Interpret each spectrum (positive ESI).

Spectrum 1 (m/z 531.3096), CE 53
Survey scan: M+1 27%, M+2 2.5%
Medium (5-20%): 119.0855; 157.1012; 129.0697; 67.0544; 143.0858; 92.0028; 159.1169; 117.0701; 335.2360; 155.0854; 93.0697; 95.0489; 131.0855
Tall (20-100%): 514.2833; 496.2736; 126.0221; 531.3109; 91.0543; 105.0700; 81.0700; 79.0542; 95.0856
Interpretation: Formula C26H43NO7S ([M+NH4]+), rings plus double bonds: 6. No structure assigned. Eluted at 3.7 min.
Peaks: m/z 531.3109 C26H47N2O7S+ precursor; m/z 514.2833 C26H44NO7S+ (NH3 lost); m/z 496.2736 C26H42NO6S+ (H2O + NH3 lost); m/z 335.2360 C16H35N2O3S+ (C10H12O4 lost); m/z 159.1169 C12H15+; m/z 157.1012 C12H13+; m/z 155.0854 C12H11+; m/z 143.0858 C11H11+; m/z 131.0855 C10H11+; m/z 129.0697 C10H9+; m/z 126.0221 C2H8NO3S+; m/z 119.0855 C9H11+; m/z 117.0701 C9H9+; m/z 105.0700 C8H9+; m/z 95.0856 C7H11+; m/z 95.0489 C6H7O+; m/z 93.0697 C7H9+; m/z 91.0543 C7H7+; m/z 81.0700 C6H9+; m/z 79.0542 C6H7+; m/z 67.0544 C5H7+

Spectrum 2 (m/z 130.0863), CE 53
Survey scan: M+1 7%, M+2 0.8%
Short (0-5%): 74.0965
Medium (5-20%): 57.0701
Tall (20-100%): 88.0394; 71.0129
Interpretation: C6H12NO2+; most likely C6H11NO2 as [M+H]+. No structure assigned. (p = 0.95). Eluted at 4.3 min.
Ranked candidates for C6H11NO2 [M+H]+: CC(C)NC(=O)C=CO (in silico) 9%; 3-propoxyprop-2-enamide, CCCOC=CC(N)=O 3%; 3-hydroxy-N-propylprop-2-enamide, CCCNC(=O)C=CO 3%; none of these 85%
Peaks: m/z 88.0394 C3H6NO2+ (C3H6 lost); m/z 74.0965 C4H12N+ (C2O2 lost); m/z 71.0129 C3H3O2+ (C3H9N lost); m/z 57.0701 C4H9+ (C2H3NO2 lost)

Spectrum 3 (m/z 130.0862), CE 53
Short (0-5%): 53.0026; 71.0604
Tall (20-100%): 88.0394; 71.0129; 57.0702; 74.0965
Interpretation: C6H12NO2+; most likely C6H11NO2 as [M+H]+. No structure assigned. (p = 0.92). Eluted at 3.9 min.
Ranked candidates for C6H11NO2 [M+H]+: CC(C)NC(=O)C=CO (in silico) 9%; 3-propoxyprop-2-enamide, CCCOC=CC(N)=O 3%; 3-hydroxy-N-propylprop-2-enamide, CCCNC(=O)C=CO 3%; none of these 85%
Peaks: m/z 88.0394 C3H6NO2+ (C3H6 lost); m/z 74.0965 C4H12N+ (C2O2 lost); m/z 71.0129 C3H3O2+ (C3H9N lost); m/z 57.0702 C4H9+ (C2H3NO2 lost); m/z 53.0026 C3HO+ (C3H11NO lost)

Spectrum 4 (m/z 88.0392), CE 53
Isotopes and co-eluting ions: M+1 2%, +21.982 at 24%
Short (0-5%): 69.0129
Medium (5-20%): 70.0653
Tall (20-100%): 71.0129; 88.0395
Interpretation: The ion is C3H6NO2+. (p = 1.00). Eluted at 3.7 min.
Peaks: m/z 88.0395 C3H6NO2+ precursor; m/z 71.0129 C3H3O2+ (NH3 lost)

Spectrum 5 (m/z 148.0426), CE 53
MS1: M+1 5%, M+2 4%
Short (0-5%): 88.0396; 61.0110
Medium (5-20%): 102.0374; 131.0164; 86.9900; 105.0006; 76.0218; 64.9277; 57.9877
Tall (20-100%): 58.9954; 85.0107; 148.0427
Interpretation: The ion is C5H10NO2S+. (p = 1.00). Eluted at 4.7 min.
Peaks: m/z 148.0427 C5H10NO2S+ precursor; m/z 131.0164 C5H7O2S+ (NH3 lost); m/z 105.0006 C3H5O2S+ (C2H5N lost); m/z 102.0374 C4H8NS+ (CH2O2 lost); m/z 86.9900 C3H3OS+ (C2H7NO lost); m/z 85.0107 C4H5S+ (CH5NO2 lost); m/z 76.0218 C2H6NS+ (C3H4O2 lost); m/z 58.9954 C2H3S+ (C3H7NO2 lost)

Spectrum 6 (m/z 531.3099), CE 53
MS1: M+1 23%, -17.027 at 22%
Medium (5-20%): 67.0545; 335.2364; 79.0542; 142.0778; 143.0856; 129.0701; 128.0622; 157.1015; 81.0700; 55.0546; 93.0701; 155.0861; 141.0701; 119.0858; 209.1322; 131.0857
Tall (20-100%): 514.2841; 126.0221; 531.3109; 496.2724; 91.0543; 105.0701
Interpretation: Ion formula probably C26H47N2O7S+. This ion alone may not settle the call. (p = 0.70). Eluted at 4.9 min.
Peaks: m/z 531.3109 C26H47N2O7S+ precursor; m/z 514.2841 C26H44NO7S+ (NH3 lost); m/z 496.2724 C26H42NO6S+ (H2O + NH3 lost); m/z 157.1015 C12H13+; m/z 155.0861 C12H11+; m/z 143.0856 C11H11+; m/z 142.0778 C11H10+•; m/z 141.0701 C11H9+; m/z 131.0857 C10H11+; m/z 129.0701 C10H9+; m/z 128.0622 C10H8+•; m/z 126.0221 C2H8NO3S+; m/z 119.0858 C9H11+; m/z 105.0701 C8H9+; m/z 93.0701 C7H9+; m/z 91.0543 C7H7+; m/z 81.0700 C6H9+; m/z 79.0542 C6H7+; m/z 67.0545 C5H7+; m/z 55.0546 C4H7+

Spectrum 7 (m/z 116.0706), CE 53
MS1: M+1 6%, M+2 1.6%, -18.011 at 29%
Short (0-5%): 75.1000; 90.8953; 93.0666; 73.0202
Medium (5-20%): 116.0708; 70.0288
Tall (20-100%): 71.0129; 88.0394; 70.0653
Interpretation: C5H10NO2+; most likely C5H9NO2 as [M+H]+. No structure assigned. (p = 0.97). Eluted at 4.7 min.
Peaks: m/z 116.0708 C5H10NO2+ precursor; m/z 88.0394 C3H6NO2+ (C2H4 lost); m/z 71.0129 C3H3O2+ (C2H7N lost); m/z 70.0653 C4H8N+ (CH2O2 lost); m/z 70.0288 C3H4NO+ (C2H6O lost)

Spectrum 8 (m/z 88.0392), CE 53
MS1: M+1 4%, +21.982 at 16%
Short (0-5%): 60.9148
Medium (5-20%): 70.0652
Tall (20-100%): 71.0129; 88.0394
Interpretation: The ion is C3H6NO2+. (p = 1.00). Eluted at 4.4 min.
Peaks: m/z 88.0394 C3H6NO2+ precursor; m/z 71.0129 C3H3O2+ (NH3 lost)

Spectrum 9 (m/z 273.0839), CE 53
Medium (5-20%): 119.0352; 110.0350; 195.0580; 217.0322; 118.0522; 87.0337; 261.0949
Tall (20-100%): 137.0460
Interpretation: The ion is C10H9N8O2+. Class: Imidazopyrimidines. (p = 0.98). Eluted at 4.8 min.
Peaks: m/z 137.0460 C5H5N4O+ (C5H4N4O lost); m/z 119.0352 C5H3N4+ (C5H6N4O2 lost); m/z 110.0350 C4H4N3O+ (C6H5N5O lost)

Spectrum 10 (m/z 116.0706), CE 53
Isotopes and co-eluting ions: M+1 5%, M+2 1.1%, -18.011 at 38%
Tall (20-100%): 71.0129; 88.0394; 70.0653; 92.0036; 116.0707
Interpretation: C5H10NO2+; most likely C5H9NO2 as [M+H]+. No structure assigned. (p = 0.96). Eluted at 4.0 min.
Peaks: m/z 116.0707 C5H10NO2+ precursor; m/z 88.0394 C3H6NO2+ (C2H4 lost); m/z 71.0129 C3H3O2+ (C2H7N lost); m/z 70.0653 C4H8N+ (CH2O2 lost)

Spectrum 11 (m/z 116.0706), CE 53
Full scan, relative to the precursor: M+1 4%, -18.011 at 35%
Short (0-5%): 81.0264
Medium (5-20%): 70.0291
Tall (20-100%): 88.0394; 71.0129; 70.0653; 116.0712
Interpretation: The ion is C5H10NO2+. May be an in-source fragment. (p = 1.00). Eluted at 3.6 min.
Peaks: m/z 116.0712 C5H10NO2+ precursor; m/z 88.0394 C3H6NO2+ (C2H4 lost); m/z 71.0129 C3H3O2+ (C2H7N lost); m/z 70.0653 C4H8N+ (CH2O2 lost); m/z 70.0291 C3H4NO+ (C2H6O lost)

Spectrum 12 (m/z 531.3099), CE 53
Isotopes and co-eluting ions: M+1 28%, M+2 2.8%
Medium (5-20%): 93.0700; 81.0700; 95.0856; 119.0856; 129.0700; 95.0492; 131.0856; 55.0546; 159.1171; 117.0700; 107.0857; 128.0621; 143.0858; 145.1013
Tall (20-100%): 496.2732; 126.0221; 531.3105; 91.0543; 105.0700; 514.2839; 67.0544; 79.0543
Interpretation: Ion formula probably C26H47N2O7S+. This ion alone may not settle the call. (p = 0.69). Eluted at 4.1 min.
Peaks: m/z 531.3105 C26H47N2O7S+ precursor; m/z 514.2839 C26H44NO7S+ (NH3 lost); m/z 496.2732 C26H42NO6S+ (H2O + NH3 lost); m/z 159.1171 C12H15+; m/z 145.1013 C11H13+; m/z 143.0858 C11H11+; m/z 131.0856 C10H11+; m/z 129.0700 C10H9+; m/z 128.0621 C10H8+•; m/z 126.0221 C2H8NO3S+; m/z 119.0856 C9H11+; m/z 117.0700 C9H9+; m/z 107.0857 C8H11+; m/z 105.0700 C8H9+; m/z 95.0856 C7H11+; m/z 95.0492 C6H7O+; m/z 93.0700 C7H9+; m/z 91.0543 C7H7+; m/z 81.0700 C6H9+; m/z 79.0543 C6H7+; m/z 67.0544 C5H7+; m/z 55.0546 C4H7+

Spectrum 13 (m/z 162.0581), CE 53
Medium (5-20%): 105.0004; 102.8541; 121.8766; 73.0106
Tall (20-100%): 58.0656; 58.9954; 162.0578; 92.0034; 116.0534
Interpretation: C6H12NO2S+; most likely C6H11NO2S as [M+H]+. No structure assigned. (p = 0.95). Eluted at 4.6 min.
Ranked candidates for C6H11NO2S [M+H]+: CC1(C)NC(C(=O)O)CS1 29%; 2-ethyl-1,3-thiazolidine-4-carboxylic acid, CCC1NC(C(=O)O)CS1 24%; 6-methylthiomorpholine-3-carboxylic acid, CC1CNC(C(=O)O)CS1 4%; none of these 43%
Peaks: m/z 162.0578 C6H12NO2S+ precursor; m/z 116.0534 C5H10NS+ (CH2O2 lost); m/z 105.0004 C3H5O2S+ (C3H7N lost); m/z 73.0106 C3H5S+ (C3H7NO2 lost); m/z 58.9954 C2H3S+ (C4H9NO2 lost); m/z 58.0656 C3H8N+ (C3H4O2S lost)

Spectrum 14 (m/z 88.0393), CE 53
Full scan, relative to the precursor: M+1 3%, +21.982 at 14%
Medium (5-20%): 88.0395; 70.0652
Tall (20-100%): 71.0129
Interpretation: The ion is C3H6NO2+. (p = 1.00). Eluted at 4.8 min.
Peaks: m/z 88.0395 C3H6NO2+ precursor; m/z 71.0129 C3H3O2+ (NH3 lost)

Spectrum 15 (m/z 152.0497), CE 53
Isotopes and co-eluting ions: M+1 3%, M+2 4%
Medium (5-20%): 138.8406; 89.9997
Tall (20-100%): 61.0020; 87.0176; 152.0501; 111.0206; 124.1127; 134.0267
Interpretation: No confident match or formula. Eluted at 3.7 min.

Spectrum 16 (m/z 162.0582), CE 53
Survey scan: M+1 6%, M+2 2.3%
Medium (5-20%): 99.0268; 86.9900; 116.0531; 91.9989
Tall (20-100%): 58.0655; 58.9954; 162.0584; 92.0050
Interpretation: The ion is C6H12NO2S+. (p = 1.00). Eluted at 4.2 min.
Peaks: m/z 162.0584 C6H12NO2S+ precursor; m/z 116.0531 C5H10NS+ (CH2O2 lost); m/z 99.0268 C5H7S+ (CH5NO2 lost); m/z 86.9900 C3H3OS+ (C3H9NO lost); m/z 58.9954 C2H3S+ (C4H9NO2 lost); m/z 58.0655 C3H8N+ (C3H4O2S lost)

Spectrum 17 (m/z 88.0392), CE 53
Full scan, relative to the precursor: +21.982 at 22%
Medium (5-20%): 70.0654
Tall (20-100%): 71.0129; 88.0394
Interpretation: The ion is C3H6NO2+. (p = 1.00). Eluted at 4.0 min.
Peaks: m/z 88.0394 C3H6NO2+ precursor; m/z 71.0129 C3H3O2+ (NH3 lost)

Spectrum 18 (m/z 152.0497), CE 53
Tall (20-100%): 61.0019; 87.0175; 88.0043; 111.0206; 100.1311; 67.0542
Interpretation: Not annotated. Eluted at 5.0 min.

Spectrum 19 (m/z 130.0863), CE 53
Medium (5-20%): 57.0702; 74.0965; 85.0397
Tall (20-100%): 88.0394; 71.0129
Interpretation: C6H12NO2+; most likely C6H11NO2 as [M+H]+. No structure assigned. (p = 0.95). Eluted at 4.6 min.
Ranked candidates for C6H11NO2 [M+H]+: CC(C)NC(=O)C=CO (in silico) 9%; 3-propoxyprop-2-enamide, CCCOC=CC(N)=O 3%; 3-hydroxy-N-propylprop-2-enamide, CCCNC(=O)C=CO 3%; none of these 85%
Peaks: m/z 88.0394 C3H6NO2+ (C3H6 lost); m/z 74.0965 C4H12N+ (C2O2 lost); m/z 71.0129 C3H3O2+ (C3H9N lost); m/z 57.0702 C4H9+ (C2H3NO2 lost)

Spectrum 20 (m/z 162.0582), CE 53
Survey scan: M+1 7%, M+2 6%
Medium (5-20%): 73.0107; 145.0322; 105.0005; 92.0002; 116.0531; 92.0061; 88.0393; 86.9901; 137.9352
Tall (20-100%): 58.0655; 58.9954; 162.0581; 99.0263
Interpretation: C6H12NO2S+; most likely C6H11NO2S as [M+H]+. No structure assigned. Class: Carboxylic acids and derivatives. (p = 0.99). Eluted at 3.8 min.
Ranked candidates for C6H11NO2S [M+H]+: CC1(C)NC(C(=O)O)CS1 29%; 2-ethyl-1,3-thiazolidine-4-carboxylic acid, CCC1NC(C(=O)O)CS1 24%; 6-methylthiomorpholine-3-carboxylic acid, CC1CNC(C(=O)O)CS1 4%; none of these 43%
Peaks: m/z 162.0581 C6H12NO2S+ precursor; m/z 145.0322 C6H9O2S+ (NH3 lost); m/z 116.0531 C5H10NS+ (CH2O2 lost); m/z 105.0005 C3H5O2S+ (C3H7N lost); m/z 99.0263 C5H7S+ (CH5NO2 lost); m/z 88.0393 C3H6NO2+ (C3H6S lost); m/z 86.9901 C3H3OS+ (C3H9NO lost); m/z 73.0107 C3H5S+ (C3H7NO2 lost); m/z 58.9954 C2H3S+ (C4H9NO2 lost); m/z 58.0655 C3H8N+ (C3H4O2S lost)

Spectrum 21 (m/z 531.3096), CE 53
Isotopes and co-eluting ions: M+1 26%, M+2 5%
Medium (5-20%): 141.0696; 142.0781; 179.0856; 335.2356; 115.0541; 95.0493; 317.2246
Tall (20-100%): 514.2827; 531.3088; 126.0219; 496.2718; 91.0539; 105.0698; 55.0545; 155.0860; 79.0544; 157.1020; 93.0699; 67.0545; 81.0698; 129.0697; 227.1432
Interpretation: Ion formula probably C26H47N2O7S+. This ion alone may not settle the call. (p = 0.67). Eluted at 4.5 min.
Peaks: m/z 531.3088 C26H47N2O7S+ precursor; m/z 514.2827 C26H44NO7S+ (NH3 lost); m/z 496.2718 C26H42NO6S+ (H2O + NH3 lost); m/z 227.1432 C16H19O+; m/z 157.1020 C12H13+; m/z 155.0860 C12H11+; m/z 142.0781 C11H10+•; m/z 141.0696 C11H9+; m/z 129.0697 C10H9+; m/z 126.0219 C2H8NO3S+; m/z 115.0541 C9H7+; m/z 105.0698 C8H9+; m/z 95.0493 C6H7O+; m/z 93.0699 C7H9+; m/z 91.0539 C7H7+; m/z 81.0698 C6H9+; m/z 79.0544 C6H7+; m/z 67.0545 C5H7+; m/z 55.0545 C4H7+

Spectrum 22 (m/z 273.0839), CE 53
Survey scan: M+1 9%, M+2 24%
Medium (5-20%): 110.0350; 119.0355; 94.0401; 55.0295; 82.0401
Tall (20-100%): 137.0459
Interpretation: The ion is C10H9N8O2+. Class: Imidazopyrimidines. (p = 0.98). Eluted at 4.4 min.
Peaks: m/z 137.0459 C5H5N4O+ (C5H4N4O lost); m/z 119.0355 C5H3N4+ (C5H6N4O2 lost); m/z 110.0350 C4H4N3O+ (C6H5N5O lost); m/z 94.0401 C4H4N3+ (C6H5N5O2 lost); m/z 82.0401 C3H4N3+ (C7H5N5O2 lost); m/z 55.0295 C2H3N2+

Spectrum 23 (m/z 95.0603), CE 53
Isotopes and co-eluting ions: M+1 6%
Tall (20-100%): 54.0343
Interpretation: The ion is C5H7N2+. (p = 0.97). Eluted at 3.9 min.
Peaks: m/z 54.0343 C3H4N+ (C2H3N lost)

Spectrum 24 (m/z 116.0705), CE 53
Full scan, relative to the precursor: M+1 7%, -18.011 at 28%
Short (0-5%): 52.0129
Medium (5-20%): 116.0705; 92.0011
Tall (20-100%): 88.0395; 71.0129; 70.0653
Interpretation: C5H10NO2+; most likely C5H9NO2 as [M+H]+. No structure assigned. (p = 0.97). Eluted at 4.4 min.
Peaks: m/z 116.0705 C5H10NO2+ precursor; m/z 88.0395 C3H6NO2+ (C2H4 lost); m/z 71.0129 C3H3O2+ (C2H7N lost); m/z 70.0653 C4H8N+ (CH2O2 lost)

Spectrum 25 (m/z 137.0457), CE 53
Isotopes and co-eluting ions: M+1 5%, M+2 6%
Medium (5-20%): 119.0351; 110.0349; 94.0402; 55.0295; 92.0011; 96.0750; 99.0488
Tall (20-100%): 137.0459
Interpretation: C5H5N4O+; most likely C5H4N4O as [M+H]+. No structure assigned. (p = 0.97). Eluted at 4.2 min.
Ranked candidates for C5H4N4O [M+H]+: Hypoxanthine, Oc1ncnc2nc[nH]c12 47%; Allopurinol, Oc1ncnc2n[nH]cc12 6%; 6,9-dihydropurin-8-one, O=C1N=C2CN=CN=C2N1 3%; none of these 44%
Peaks: m/z 137.0459 C5H5N4O+ precursor; m/z 119.0351 C5H3N4+ (H2O lost); m/z 110.0349 C4H4N3O+ (HCN lost); m/z 94.0402 C4H4N3+ (HNCO lost); m/z 92.0011 C4N2O+•; m/z 55.0295 C2H3N2+ (C3H2N2O lost)

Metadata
Instrument: Thermo Q Exactive Orbitrap
Run type: pooled QC
Run details: material: Duodenum; chromatography: HILIC; Merck SeQuant ZIC-HILIC (150 x 2.1 mm, 5 µm)
Study: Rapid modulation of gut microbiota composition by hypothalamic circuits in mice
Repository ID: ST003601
